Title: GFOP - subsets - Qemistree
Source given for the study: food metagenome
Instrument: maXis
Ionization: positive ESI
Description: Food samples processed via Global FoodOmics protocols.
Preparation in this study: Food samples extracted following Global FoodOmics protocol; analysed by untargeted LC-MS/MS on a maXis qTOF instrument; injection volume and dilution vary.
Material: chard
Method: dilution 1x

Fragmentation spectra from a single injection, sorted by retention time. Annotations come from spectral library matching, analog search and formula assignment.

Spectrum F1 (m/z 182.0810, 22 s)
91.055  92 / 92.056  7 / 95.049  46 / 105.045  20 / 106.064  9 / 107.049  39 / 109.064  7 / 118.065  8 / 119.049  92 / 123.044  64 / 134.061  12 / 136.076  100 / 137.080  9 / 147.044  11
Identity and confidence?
C9H11NO3, seen as [M+H]+. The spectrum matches Tyrosine, NC(Cc1ccc(O)cc1)C(=O)O (MSI level 2).
Peak formulas, by exact mass: 147.044 C9H7O2+; 136.076 C8H10NO+ tyrosine immonium; 123.044 C7H7O2+; 119.049 C8H7O+; 118.065 C8H8N+; 109.064 C7H9O+ (piece *Cc1ccc(O)cc1); 107.049 C7H7O+ hydroxybenzyl; 95.049 C6H7O+ (piece *c1ccc(O)cc1); 91.055 C7H7+ benzyl/tropylium

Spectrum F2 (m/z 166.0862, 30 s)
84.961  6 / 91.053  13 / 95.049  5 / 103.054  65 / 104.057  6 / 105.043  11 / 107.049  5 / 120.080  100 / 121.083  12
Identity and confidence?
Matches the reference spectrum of Phenylalanine. Formula C9H11NO2, ion [M+H]+, structure NC(Cc1ccccc1)C(=O)O.
Peak formulas, by exact mass: 120.080 C8H10N+ phenylalanine immonium; 107.049 C7H7O+; 103.054 C8H7+; 95.049 C6H7O+

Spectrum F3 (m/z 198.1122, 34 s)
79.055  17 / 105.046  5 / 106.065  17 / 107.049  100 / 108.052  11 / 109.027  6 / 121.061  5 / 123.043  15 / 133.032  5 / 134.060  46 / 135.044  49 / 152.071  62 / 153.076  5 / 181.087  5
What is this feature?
Likely formula C10H15NO3 ([M+H]+, ion C10H16NO3+).
Ranked candidates for C10H15NO3 [M+H]+: 4-(2-amino-1-ethoxyethyl)benzene-1,2-diol, CCOC(CN)c1ccc(O)c(O)c1 (0.33); not listed (0.67)
Peak formulas, by exact mass: 181.087 C10H13O3+; 152.071 C8H10NO2+; 135.044 C8H7O2+; 134.060 C8H8NO+; 123.043 C7H7O2+; 109.027 C6H5O2+; 107.049 C7H7O+; 106.065 C7H8N+; 79.055 C6H7+

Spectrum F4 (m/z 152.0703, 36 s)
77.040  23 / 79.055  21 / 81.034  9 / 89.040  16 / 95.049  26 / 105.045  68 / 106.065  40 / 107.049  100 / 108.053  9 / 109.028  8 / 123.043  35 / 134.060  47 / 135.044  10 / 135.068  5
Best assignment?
Ion formula C8H10NO2+; adduct and structure open.
Ranked candidates for C8H11NO3 [M+H-H2O]+: Norepinephrine, NCC(O)c1ccc(O)c(O)c1 (0.33); 2-(2-amino-1-hydroxyethyl)benzene-1,4-diol, NCC(O)c1cc(O)ccc1O (0.03); not listed (0.64)
Peak formulas, by exact mass: 135.044 C8H7O2+; 134.060 C8H8NO+; 123.043 C7H7O2+; 109.028 C6H5O2+; 107.049 C7H7O+; 106.065 C7H8N+; 95.049 C6H7O+; 81.034 C5H5O+; 79.055 C6H7+; 77.040 C6H5+

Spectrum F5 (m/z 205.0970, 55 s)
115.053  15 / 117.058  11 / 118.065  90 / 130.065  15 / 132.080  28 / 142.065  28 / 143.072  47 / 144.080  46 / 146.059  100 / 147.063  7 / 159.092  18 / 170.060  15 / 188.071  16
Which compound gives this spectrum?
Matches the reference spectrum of Tryptophan. Formula C11H12N2O2, ion [M+H]+, structure NC(Cc1c[nH]c2ccccc12)C(=O)O. No standard was run, so an isomer is possible.
Peak formulas, by exact mass: 188.071 C11H10NO2+; 170.060 C11H8NO+; 159.092 C10H11N2+ tryptophan immonium; 146.059 C9H8NO+; 144.080 C10H10N+; 142.065 C10H8N+; 132.080 C9H10N+ (piece *Cc1c[nH]c2ccccc12); 130.065 C9H8N+ indolylmethyl (quinolinium); 118.065 C8H8N+ (piece *c1c[nH]c2ccccc12); 115.053 C9H7+

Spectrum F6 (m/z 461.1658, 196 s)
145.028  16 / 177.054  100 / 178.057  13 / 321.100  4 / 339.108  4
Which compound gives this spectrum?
Likely formula C20H28O12 ([M+H]+, ion C20H29O12+).
Ranked candidates for C20H28O12 [M+H]+: COc1cc(C=CC(=O)OCC2OC(OCC(O)C(O)CO)C(O)C(O)C2O)ccc1O (in silico) (0.23); not listed (0.77)
Peak formulas, by exact mass: 339.108 C16H19O8+; 321.100 C9H21O12+; 177.054 C10H9O3+; 145.028 C9H5O2+

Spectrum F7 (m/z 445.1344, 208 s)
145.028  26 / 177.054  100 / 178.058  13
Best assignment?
Likely formula C19H24O12 ([M+H]+, ion C19H25O12+).
Peak formulas, by exact mass: 177.054 C10H9O3+; 145.028 C9H5O2+

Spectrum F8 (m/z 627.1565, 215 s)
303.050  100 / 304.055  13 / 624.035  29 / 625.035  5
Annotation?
Ion formula C27H31O17+; adduct and structure open.
Ranked candidates: Delphinidin 3,5-diglucoside, OCC1OC(Oc2cc3c(OC4OC(CO)C(O)C(O)C4O)cc(O)cc3[o+]c2-c2cc(O)c(O)c(O)c2)C(O)C(O)C1O as [M]+ (0.18); q-Gal-glu, O=c1c(OC2OC(CO)C(O)C(O)C2O)c(-c2ccc(O)c(O)c2)oc2cc(OC3OC(CO)C(O)C(O)C3O)cc(O)c12 as [M+H]+ (0.08); not listed (0.74)
Peak formulas, by exact mass: 303.050 C15H11O7+

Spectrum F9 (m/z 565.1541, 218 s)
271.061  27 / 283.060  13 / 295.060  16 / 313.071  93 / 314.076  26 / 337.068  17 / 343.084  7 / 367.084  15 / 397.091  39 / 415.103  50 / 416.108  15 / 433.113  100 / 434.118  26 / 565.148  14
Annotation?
Ion formula C26H29O14+; adduct and structure open.
Peak formulas, by exact mass: 565.148 precursor; 433.113 C21H21O10+; 415.103 C21H19O9+; 397.091 C21H17O8+; 367.084 C13H19O12+; 337.068 C19H13O6+; 313.071 C17H13O6+; 295.060 C17H11O5+; 283.060 C16H11O5+; 271.061 C15H11O5+

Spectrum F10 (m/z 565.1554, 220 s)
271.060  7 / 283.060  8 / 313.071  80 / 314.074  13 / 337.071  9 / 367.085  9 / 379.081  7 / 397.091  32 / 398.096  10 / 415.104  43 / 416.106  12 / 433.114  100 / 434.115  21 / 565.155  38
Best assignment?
Ion formula C26H29O14+; adduct and structure open.
Peak formulas, by exact mass: 565.155 precursor; 433.114 C21H21O10+; 415.104 C21H19O9+; 397.091 C21H17O8+; 367.085 C13H19O12+; 337.071 C19H13O6+; 313.071 C17H13O6+; 283.060 C16H11O5+; 271.060 C15H11O5+

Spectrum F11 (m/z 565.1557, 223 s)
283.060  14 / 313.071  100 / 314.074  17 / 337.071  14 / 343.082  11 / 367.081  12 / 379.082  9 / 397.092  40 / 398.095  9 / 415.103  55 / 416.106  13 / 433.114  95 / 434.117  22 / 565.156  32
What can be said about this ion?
Ion formula C26H29O14+; adduct and structure open.
Peak formulas, by exact mass: 565.156 precursor; 433.114 C21H21O10+; 415.103 C21H19O9+; 397.092 C21H17O8+; 367.081 C20H15O7+; 343.082 C18H15O7+; 337.071 C19H13O6+; 313.071 C17H13O6+; 283.060 C16H11O5+

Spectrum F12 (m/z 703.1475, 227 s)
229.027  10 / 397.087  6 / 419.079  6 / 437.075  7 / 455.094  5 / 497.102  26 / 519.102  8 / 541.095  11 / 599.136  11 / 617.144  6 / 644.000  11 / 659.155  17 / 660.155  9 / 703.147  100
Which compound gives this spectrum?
Likely formula C30H32O18 ([M+Na]+, ion C30H32NaO18+).
Ranked candidates for C30H32O18 [M+Na]+: O=C(O)CC(=O)OCC1OC(c2c(O)cc(O)c3c(=O)cc(-c4ccc(O)cc4)oc23)C(OC2OC(CO)C(O)C(O)C2O)C(O)C1O (0.17); O=C(O)CC(=O)OCC1OC(c2c(O)cc(O)c3c(=O)c(-c4ccc(OC5OC(CO)C(O)C(O)C5O)cc4)coc23)C(O)C(O)C1O (in silico) (0.07); not listed (0.76)
Peak formulas, by exact mass: 703.147 precursor; 659.155 C29H32NaO16+; 617.144 C27H30NaO15+; 541.095 C24H22NaO13+; 497.102 C23H22NaO11+; 397.087 C19H18NaO8+
